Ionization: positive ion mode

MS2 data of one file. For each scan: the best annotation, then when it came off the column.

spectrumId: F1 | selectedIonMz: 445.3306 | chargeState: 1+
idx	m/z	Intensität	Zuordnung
1	445.332	100	C28H45O4+ precursor
2	95.085	32	C7H11+
3	107.085	25	C8H11+
4	121.101	24
5	109.101	22	C8H13+
6	81.070	22	C6H9+
7	119.085	20	C9H11+
8	93.070	19	C7H9+
9	145.101	17
10	159.117	16	C12H15+
11	105.070	14	C8H9+
12	277.178	14
13	147.117	14	C11H15+
14	133.101	14
15	131.085	13	C10H11+
16	135.080	12	C9H11O+
17	175.112	12	C12H15O+
18	157.101	12	C12H13+
19	85.065	11	C5H9O+
20	135.117	11	C10H15+
21	109.065	11	C7H9O+
22	123.117	11	C9H15+
23	173.132	11	C13H17+
24	95.049	11	C6H7O+
25	161.097	11	C11H13O+
26	161.133	10	C12H17+
27	113.964	10
28	163.112	10	C11H15O+
29	123.080	10	C8H11O+
30	183.117	10	C14H15+
31	185.132	10	C14H17+
32	83.085	9	C6H11+
33	427.323	9
34	189.127	9	C13H17O+
35	171.117	9	C13H15+
36	79.054	9	C6H7+
Result: The ion is C28H45O4+. It comes off at 9.8 min.

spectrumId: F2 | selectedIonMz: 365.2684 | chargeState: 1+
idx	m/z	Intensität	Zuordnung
1	173.132	100	C13H17+
2	97.101	88	C7H13+
3	329.247	38	C22H33O2+ (2 H2O lost)
4	161.132	36	C12H17+
5	131.085	35	C10H11+
6	95.085	30	C7H11+
7	159.117	30	C12H15+
8	109.101	30	C8H13+
9	145.101	28
10	185.132	27	C14H17+
11	119.085	27	C9H11+
12	105.070	23	C8H9+
13	81.070	21	C6H9+
14	121.101	21
15	107.085	21	C8H11+
16	191.143	20	C13H19O+
17	187.148	20	C14H19+
18	171.117	19	C13H15+
19	311.236	19	C22H31O+ (3 H2O lost)
20	93.070	19	C7H9+
21	157.101	17	C12H13+
22	299.236	17	C21H31O+ (CH6O3 lost)
23	347.258	16	C22H35O3+ (H2O lost)
24	125.096	15	C8H13O+
25	133.101	14
26	203.143	13	C14H19O+
27	147.117	11	C11H15+
28	175.148	11	C13H19+
29	189.127	10	C13H17O+
30	183.117	10	C14H15+
31	135.116	10	C10H15+
32	143.085	10	C11H11+
33	179.143	10	C12H19O+
34	213.127	10
35	223.148	9
36	85.101	8	C6H13+
Result: Likely formula C22H36O4 ([M+H]+, ion C22H37O4+). It comes off at 9.8 min.

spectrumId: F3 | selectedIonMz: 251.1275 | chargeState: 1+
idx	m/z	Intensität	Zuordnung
1	109.065	100	C7H9O+
2	173.096	96	C12H13O+ (C2H6O3 lost)
3	109.101	55	C8H13+
4	145.101	54
5	191.106	48	C12H15O2+ (C2H4O2 lost)
6	209.117	42	C12H17O3+ (C2H2O lost)
7	93.070	37	C7H9+
8	95.049	36	C6H7O+
9	251.125	28	C14H19O4+ precursor
10	233.153	21
11	111.080	19	C7H11O+
12	99.044	18	C5H7O2+
13	107.085	17	C8H11+
14	98.984	16
15	105.070	15	C8H9+
16	135.080	15	C9H11O+
17	205.158	14
18	147.117	13	C11H15+
19	111.044	12	C6H7O2+
20	81.070	12	C6H9+
21	163.112	10	C11H15O+ (C3H4O3 lost)
22	127.111	10	C8H15O+
23	119.085	10	C9H11+
24	193.085	9	C11H13O3+ (C3H6O lost)
25	95.085	9	C7H11+
26	121.101	8
27	83.085	8	C6H11+
28	125.096	8	C8H13O+
29	123.080	7	C8H11O+
30	85.065	7	C5H9O+
31	153.090	7	C9H13O2+ (C5H6O2 lost)
32	149.096	7	C10H13O+
33	233.117	7	C14H17O3+ (H2O lost)
34	131.085	6	C10H11+
35	97.028	6	C5H5O2+
36	159.117	6	C12H15+ (C2H4O4 lost)
Result: The ion is C14H19O4+. It comes off at 9.2 min.

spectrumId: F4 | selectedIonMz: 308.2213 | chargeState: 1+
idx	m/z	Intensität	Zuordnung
1	84.081	100
2	273.184	87	C18H25O2+ (H2O + NH3 lost)
3	182.154	39	C11H20NO+
4	291.158	36
5	255.175	35	C18H23O+ (2 H2O + NH3 lost)
6	187.148	30	C14H19+
7	157.101	30	C12H13+
8	290.246	28
9	119.086	26	C9H11+
10	245.190	26	C17H25O+ (CH5NO2 lost)
11	171.116	26
12	95.085	24	C7H11+
13	227.179	23	C17H23+ (CH7NO3 lost)
14	215.143	22	C15H19O+ (C3H11NO2 lost)
15	291.195	21	C18H27O3+ (NH3 lost)
16	197.132	20	C15H17+
17	273.149	20
18	245.153	19	C16H21O2+ (C2H9NO lost)
19	185.131	19
20	145.101	19
21	109.065	18	C7H9O+
22	121.101	18
23	173.132	18	C13H17+
24	237.163	17	C18H21+ (H9NO3 lost)
25	109.101	16	C8H13+
26	107.085	16	C8H11+
27	199.111	16
28	308.225	16	C18H30NO3+ precursor
29	159.117	15	C12H15+
30	135.080	15	C9H11O+
31	81.070	14	C6H9+
32	290.181	14
33	149.096	14	C10H13O+
34	85.065	14	C5H9O+
35	213.163	14	C16H21+ (C2H9NO3 lost)
36	189.127	13	C13H17O+
Result: The ion is C18H30NO3+. It comes off at 8.9 min.

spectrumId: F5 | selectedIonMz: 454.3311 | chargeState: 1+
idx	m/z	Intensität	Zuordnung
1	436.321	100	C29H42NO2+ (H2O lost)
2	454.333	93	C29H44NO3+ precursor
3	147.080	91	C10H11O+
4	107.085	86	C8H11+
5	119.085	83	C9H11+
6	121.101	81
7	187.148	78	C14H19+
8	93.070	74	C7H9+
9	147.117	71	C11H15+
10	133.101	68
11	135.117	65	C10H15+
12	159.117	64	C12H15+
13	173.132	64	C13H17+
14	105.070	63	C8H9+
15	145.101	61
16	95.085	57	C7H11+
17	109.101	54	C8H13+
18	131.085	51	C10H11+
19	81.070	50	C6H9+
20	171.117	48	C13H15+
21	121.065	48	C8H9O+
22	161.132	46	C12H17+
23	215.180	44	C16H23+
24	175.148	41	C13H19+
25	185.132	40	C14H17+
26	149.132	39	C11H17+
27	184.073	38
28	159.080	37	C11H11O+
29	157.101	34	C12H13+
30	227.179	34	C17H23+
31	245.190	33	C17H25O+
32	149.059	33	C9H9O2+
33	104.107	32	C5H14NO+
34	199.147	30	C15H19+
35	225.163	29	C17H21+
36	123.116	27	C9H15+
Result: Precursor ion composition C29H44NO3+; no structure assigned. It comes off at 9.3 min.

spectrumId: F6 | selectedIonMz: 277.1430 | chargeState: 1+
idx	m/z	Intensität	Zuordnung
1	149.023	100	C8H5O3+
2	179.106	35	C11H15O2+ (C5H6O2 lost)
3	259.169	34
4	161.096	34	C11H13O+
5	277.143	32	C16H21O4+ precursor
6	81.070	19	C6H9+
7	107.085	18	C8H11+
8	171.116	18	C13H15+
9	119.085	18	C9H11+
10	135.080	18	C9H11O+
11	95.085	17	C7H11+
12	175.075	16	C11H11O2+
13	157.101	16	C12H13+
14	203.069	16	C12H11O3+ (C4H10O lost)
15	121.101	16
16	145.101	15
17	177.127	15	C12H17O+
18	133.101	14
19	259.133	14	C16H19O3+ (H2O lost)
20	217.158	14
21	217.122	14	C14H17O2+ (C2H4O2 lost)
22	105.069	13	C8H9+
23	159.117	13	C12H15+
24	219.137	13	C14H19O2+ (C2H2O2 lost)
25	109.101	13	C8H13+
26	93.070	13	C7H9+
27	147.117	12	C11H15+
28	175.111	12	C12H15O+
29	173.132	12	C13H17+
30	203.106	11	C13H15O2+ (C3H6O2 lost)
31	109.064	11	C7H9O+
32	131.085	11	C10H11+
33	153.091	11	C9H13O2+
34	161.132	10	C12H17+
35	189.127	10	C13H17O+ (C3H4O3 lost)
36	95.049	10	C6H7O+
Result: The ion is C16H21O4+. It comes off at 9.3 min.

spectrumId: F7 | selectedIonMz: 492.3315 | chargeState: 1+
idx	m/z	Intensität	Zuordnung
1	492.331	100	C28H46NO6+ precursor
2	236.149	14	C10H22NO5+
3	104.107	11
4	100.112	6	C6H14N+
5	144.102	5	C7H14NO2+
6	95.049	4	C6H7O+
7	93.070	4	C7H9+
8	91.054	3	C7H7+
9	162.112	3	C7H16NO3+
10	155.070	3	C8H11O3+
11	184.072	3
12	107.085	3	C8H11+
13	81.070	3	C6H9+
14	109.101	3	C8H13+
15	95.085	2	C7H11+
16	132.101	2	C6H14NO2+
17	474.326	2
18	79.054	2	C6H7+
19	105.069	2	C8H9+
20	145.101	2
21	121.101	2
22	119.085	2	C9H11+
23	112.112	2	C7H14N+
24	173.131	2	C13H17+
25	135.116	2	C10H15+
26	133.101	2
27	159.116	2	C12H15+
28	109.064	1	C7H9O+
29	123.117	1	C9H15+
30	135.080	1	C9H11O+
31	418.139	1
32	97.065	1	C6H9O+
33	147.116	1	C11H15+
34	183.116	1	C14H15+
35	448.340	1	C27H46NO4+ (CO2 lost)
36	117.069	1	C9H9+
Result: Level 3: LDGTS 18:5 | C28H45NO6 | [M+H]+. The chain is known only by its carbons and double bonds. It comes off at 9.6 min.

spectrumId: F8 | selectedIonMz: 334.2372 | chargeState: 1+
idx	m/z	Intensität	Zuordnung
1	316.227	100	C20H30NO2+ (H2O lost)
2	334.237	60	C20H32NO3+ precursor
3	317.174	59
4	85.065	40	C5H9O+
5	246.148	37	C15H20NO2+ (C5H12O lost)
6	191.106	37	C12H15O2+
7	299.163	33
8	232.169	30	C15H22NO+
9	271.169	21	C18H23O2+ (C2H9NO lost)
10	149.096	18	C10H13O+
11	119.085	18	C9H11+
12	159.116	17	C12H15+
13	201.127	16	C14H17O+
14	145.101	16
15	105.070	15	C8H9+
16	97.065	13	C6H9O+
17	173.096	13	C12H13O+
18	93.070	12	C7H9+
19	109.101	11	C8H13+
20	299.200	11	C20H27O2+ (H2O + NH3 lost)
21	95.086	11	C7H11+
22	171.117	10	C13H15+
23	91.054	9	C7H7+
24	121.101	9
25	107.085	9	C8H11+
26	131.085	9	C10H11+
27	173.132	8	C13H17+
28	126.022	8
29	161.096	8	C11H13O+
30	135.117	8	C10H15+
31	107.049	8	C7H7O+
32	135.080	8	C9H11O+
33	133.101	8
34	117.070	8	C9H9+
35	163.111	8	C11H15O+
36	133.065	8	C9H9O+
Result: The ion is C20H32NO3+. It comes off at 8.9 min.

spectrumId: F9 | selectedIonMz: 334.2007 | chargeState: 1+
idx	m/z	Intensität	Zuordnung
1	317.174	100	C19H25O4+ (NH3 lost)
2	299.163	13	C19H23O3+ (H2O + NH3 lost)
3	271.169	12	C18H23O2+ (CH5NO2 lost)
4	143.034	9	C6H7O4+
5	334.203	7	C19H28NO4+ precursor
6	105.070	7	C8H9+
7	243.174	6	C17H23O+ (C2H5NO3 lost)
8	175.148	5	C13H19+
9	253.158	4
10	281.153	3
11	225.163	3
12	227.179	3
13	157.101	3
14	133.101	3
15	119.085	3
16	201.091	2
17	95.086	2
18	171.117	2
19	215.107	2
20	316.196	2
21	299.199	2
22	107.085	2
23	176.156	2
24	289.178	2
25	173.132	2
26	145.101	1
27	109.101	1
28	185.133	1
29	81.070	1
30	255.175	1
31	143.085	1
32	159.116	1
33	121.101	1
34	161.133	1
35	273.185	1
36	183.116	1
Result: Likely formula C19H24O4 ([M+NH4]+, ion C19H28NO4+). It comes off at 9.5 min.

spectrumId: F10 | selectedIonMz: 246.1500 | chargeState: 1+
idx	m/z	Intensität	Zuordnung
1	246.148	100	C15H20NO2+ precursor
2	162.091	31	C10H12NO+ (C5H8O lost)
3	144.080	27	C10H10N+
4	146.060	21	C9H8NO+
5	204.138	2	C13H18NO+ (C2H2O lost)
6	120.044	2	C7H6NO+
7	134.096	2	C9H12N+
8	205.122	1	C13H17O2+ (C2H3N lost)
9	111.081	1
10	120.081	1
11	228.143	1
Result: The ion is C15H20NO2+. It comes off at 9.8 min.

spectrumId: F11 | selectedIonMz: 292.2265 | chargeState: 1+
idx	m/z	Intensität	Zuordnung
1	199.148	100	C15H19+ (C3H11NO2 lost)
2	257.189	78	C18H25O+ (H2O + NH3 lost)
3	85.065	52	C5H9O+
4	143.085	45	C11H11+
5	201.127	40
6	157.101	31	C12H13+
7	183.117	30
8	95.085	26	C7H11+
9	239.179	26	C18H23+ (2 H2O + NH3 lost)
10	197.132	15	C15H17+ (C3H13NO2 lost)
11	275.200	14	C18H27O2+ (NH3 lost)
12	171.117	13
13	159.117	12	C12H15+
14	173.132	12	C13H17+
15	292.227	10	C18H30NO2+ precursor
16	145.101	8
17	217.158	8	C15H21O+ (C3H9NO lost)
18	215.144	7
19	169.101	7
20	107.086	7	C8H11+
21	131.085	6	C10H11+
22	119.085	6	C9H11+
23	133.101	6
24	93.070	6	C7H9+
25	105.070	6	C8H9+
26	109.065	6	C7H9O+
27	99.080	5	C6H11O+
28	275.165	5
29	81.070	5	C6H9+
30	187.111	4
31	155.085	4	C12H11+
32	175.111	4
33	121.101	4
34	274.186	3
35	184.124	3
36	109.101	3
Result: Likely formula C18H26O2 ([M+NH4]+, ion C18H30NO2+). It comes off at 9.3 min.

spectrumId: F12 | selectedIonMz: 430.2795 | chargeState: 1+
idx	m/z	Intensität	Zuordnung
1	335.221	100	C20H31O4+ (C2H9NO3 lost)
2	137.096	44	C9H13O+
3	317.210	35	C20H29O3+
4	353.232	27	C20H33O5+ (C2H7NO2 lost)
5	309.205	22	C18H29O4+
6	121.101	22
7	299.200	21	C20H27O2+
8	93.070	17	C7H9+
9	163.111	15	C11H15O+
10	291.194	14
11	109.101	13	C8H13+
12	209.117	13	C12H17O3+
13	95.085	13	C7H11+
14	85.065	11	C5H9O+
15	135.116	11	C10H15+
16	161.132	11	C12H17+
17	107.085	11	C8H11+
18	145.101	10
19	81.070	10	C6H9+
20	99.080	10	C6H11O+
21	231.138	9	C15H19O2+
22	147.117	9	C11H15+
23	191.106	9	C12H15O2+
24	105.070	9	C8H9+
25	249.147	9
26	133.101	8
27	189.127	8	C13H17O+
28	139.075	7	C8H11O2+
29	237.111	7
30	119.085	7	C9H11+
31	273.184	7
32	111.080	7	C7H11O+
33	95.049	7	C6H7O+
34	135.080	6	C9H11O+
35	177.091	6	C11H13O2+
36	176.034	6	C9H6NO3+
Result: Likely formula C22H36O7 ([M+NH4]+, ion C22H40NO7+). It comes off at 9.8 min.

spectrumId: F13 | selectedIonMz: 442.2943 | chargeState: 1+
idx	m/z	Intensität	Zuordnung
1	187.148	100	C14H19+
2	133.101	88
3	145.101	82
4	171.117	75	C13H15+
5	107.085	72	C8H11+
6	281.101	72
7	157.101	58	C12H13+
8	105.070	57	C8H9+
9	93.070	55	C7H9+
10	119.085	51	C9H11+
11	95.085	50	C7H11+
12	159.117	40	C12H15+
13	185.133	39	C14H17+
14	173.132	39	C13H17+
15	147.116	37	C11H15+
16	109.101	36	C8H13+
17	121.101	34
18	197.132	34	C15H17+
19	91.054	33	C7H7+
20	81.070	33	C6H9+
21	161.096	31	C11H13O+
22	131.085	30	C10H11+
23	143.085	29	C11H11+
24	109.065	27	C7H9O+
25	149.059	27	C9H9O2+
26	135.080	27	C9H11O+
27	135.116	26	C10H15+
28	209.132	25	C16H17+
29	123.080	25	C8H11O+
30	227.179	24	C17H23+
31	183.116	23	C14H15+
32	83.049	21	C5H7O+
33	147.080	20	C10H11O+
34	227.143	20	C16H19O+
35	169.101	20	C13H13+
36	211.148	19	C16H19+
Result: The ion is C27H40NO4+. It comes off at 9.3 min.

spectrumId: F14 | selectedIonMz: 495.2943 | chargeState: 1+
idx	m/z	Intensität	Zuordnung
1	441.263	100	C27H37O5+ (3 H2O lost)
2	423.253	33	C27H35O4+ (H8O4 lost)
3	153.091	31	C9H13O2+
4	109.101	31	C8H13+
5	459.274	25	C27H39O6+ (2 H2O lost)
6	259.168	19	C17H23O2+
7	113.059	15	C6H9O2+
8	95.085	15	C7H11+
9	395.256	15	C26H35O3+
10	357.207	14
11	81.070	14	C6H9+
12	149.096	14	C10H13O+
13	107.085	12	C8H11+
14	109.065	12	C7H9O+
15	119.085	12	C9H11+
16	299.199	11	C20H27O2+
17	95.049	11	C6H7O+
18	105.070	10	C8H9+
19	313.178	10
20	83.049	10	C5H7O+
21	369.207	10
22	303.158	9	C18H23O4+
23	93.070	9	C7H9+
24	181.086	9	C10H13O3+
25	189.127	9	C13H17O+
26	145.101	9
27	159.116	9	C12H15+
28	133.101	9
29	121.101	9
30	99.044	8	C5H7O2+
31	135.080	8	C9H11O+
32	175.112	8	C12H15O+
33	245.153	8	C16H21O2+
34	157.101	8	C12H13+
35	123.080	8	C8H11O+
36	187.111	7	C13H15O+
Result: The ion is C27H43O8+. It comes off at 9.6 min.

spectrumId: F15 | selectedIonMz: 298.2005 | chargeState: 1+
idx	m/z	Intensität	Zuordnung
1	137.096	100	C9H13O+
2	179.106	23	C11H15O2+
3	197.117	7	C11H17O3+
4	141.054	5	C7H9O3+
5	280.263	5
6	224.143	4
7	263.164	4
8	263.199	3
9	95.085	2
10	281.174	2
11	221.153	2
12	280.171	2
13	102.091	2
14	119.085	2
15	81.070	2
16	107.085	1
17	281.210	1
18	161.096	1
19	93.070	1
20	121.101	1
21	133.101	1
22	81.034	1
23	228.110	1
24	245.191	1
25	109.101	1
Result: Likely formula C16H24O4 ([M+NH4]+, ion C16H28NO4+). It comes off at 9.8 min.

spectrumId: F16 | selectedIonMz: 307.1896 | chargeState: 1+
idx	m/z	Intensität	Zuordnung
1	307.188	100	C18H27O4+ precursor
2	289.179	69	C18H25O3+ (H2O lost)
3	109.101	37	C8H13+
4	107.085	34	C8H11+
5	271.169	34	C18H23O2+ (2 H2O lost)
6	95.085	29	C7H11+
7	133.101	28
8	121.101	27
9	119.085	27	C9H11+
10	81.070	25	C6H9+
11	159.117	24	C12H15+
12	145.101	24
13	109.065	22	C7H9O+
14	85.065	21
15	93.070	21	C7H9+
16	261.184	19	C17H25O2+ (CH2O2 lost)
17	105.070	19	C8H9+
18	243.174	18	C17H23O+ (CH2O2 + H2O lost)
19	123.080	17	C8H11O+
20	173.132	17	C13H17+
21	151.111	17	C10H15O+
22	95.049	16	C6H7O+
23	147.117	16	C11H15+
24	290.182	16
25	135.080	16	C9H11O+
26	187.147	16
27	111.080	15	C7H11O+
28	289.215	15
29	161.133	15
30	135.116	15
31	205.122	15
32	229.158	15	C16H21O+ (C2H6O3 lost)
33	201.163	14
34	189.127	14	C13H17O+
35	187.111	14	C13H15O+
36	175.111	14	C12H15O+
Result: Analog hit: 12,15-dihydroxy-7-methyl-8-oxabicyclo[11.3.0]hexadeca-2,10-dien-9-one | CC1CCCC=CC2CC(O)CC2C(O)C=CC(=O)O1 | [M+H-H2O]+ | delta +44.0262 | +C2H4O. (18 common, 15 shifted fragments) That gives C18H27O4+. The formula is firmer than the structure. It comes off at 9.1 min.

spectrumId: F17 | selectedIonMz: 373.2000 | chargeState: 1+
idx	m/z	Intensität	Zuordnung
1	373.198	100	C22H29O5+ precursor
2	109.065	21	C7H9O+
3	159.117	17	C12H15+
4	253.158	15	C18H21O+
5	327.195	14	C21H27O3+ (CH2O2 lost)
6	355.189	13	C22H27O4+ (H2O lost)
7	145.101	12
8	125.060	12	C7H9O2+
9	105.069	11	C8H9+
10	107.085	10	C8H11+
11	131.086	10	C10H11+
12	147.116	10	C11H15+
13	187.112	10	C13H15O+
14	93.070	9	C7H9+
15	81.070	9	C6H9+
16	157.101	9	C12H13+
17	169.101	9	C13H13+
18	183.117	9	C14H15+
19	95.085	9	C7H11+
20	119.085	9	C9H11+
21	201.127	9	C14H17O+
22	211.148	9	C16H19+
23	121.101	8
24	211.112	8	C15H15O+
25	123.080	8	C8H11O+
26	171.117	8	C13H15+
27	133.101	8
28	149.096	8	C10H13O+
29	109.101	8	C8H13+
30	135.080	7	C9H11O+
31	309.184	7	C21H25O2+ (CH2O2 + H2O lost)
32	337.179	7	C22H25O3+ (2 H2O lost)
33	143.085	7	C11H11+
34	355.227	6
35	163.112	6	C11H15O+
36	161.096	6	C11H13O+
Result: The ion is C22H29O5+. It comes off at 9.2 min.

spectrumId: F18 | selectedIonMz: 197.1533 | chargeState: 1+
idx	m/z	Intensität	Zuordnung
1	141.091	100	C8H13O2+ (C4H8 lost)
2	123.080	66	C8H11O+ (C4H10O lost)
3	95.085	56	C7H11+
4	197.153	33	C12H21O2+ precursor
5	137.132	31	C10H17+ (C2H4O2 lost)
6	155.143	28	C10H19O+ (C2H2O lost)
7	81.070	14	C6H9+
8	83.085	12	C6H11+
9	99.080	10	C6H11O+ (C6H10O lost)
10	179.106	9
11	109.101	8	C8H13+ (C4H8O2 lost)
12	151.148	6	C11H19+ (CH2O2 lost)
13	133.101	4
14	135.117	4	C10H15+ (C2H6O2 lost)
15	137.096	4
16	93.070	4
17	107.085	3
18	105.070	3
19	123.117	3
20	139.111	3
21	151.112	3
22	97.101	3
23	161.095	3
24	113.963	3
25	97.065	3
26	169.159	3
27	179.143	3
28	85.028	2
29	121.100	2
30	83.049	1
31	169.101	1
32	155.085	1
33	85.065	1
34	95.049	1
35	182.109	1
36	127.075	1
Result: The ion is C12H21O2+. It comes off at 9.5 min.
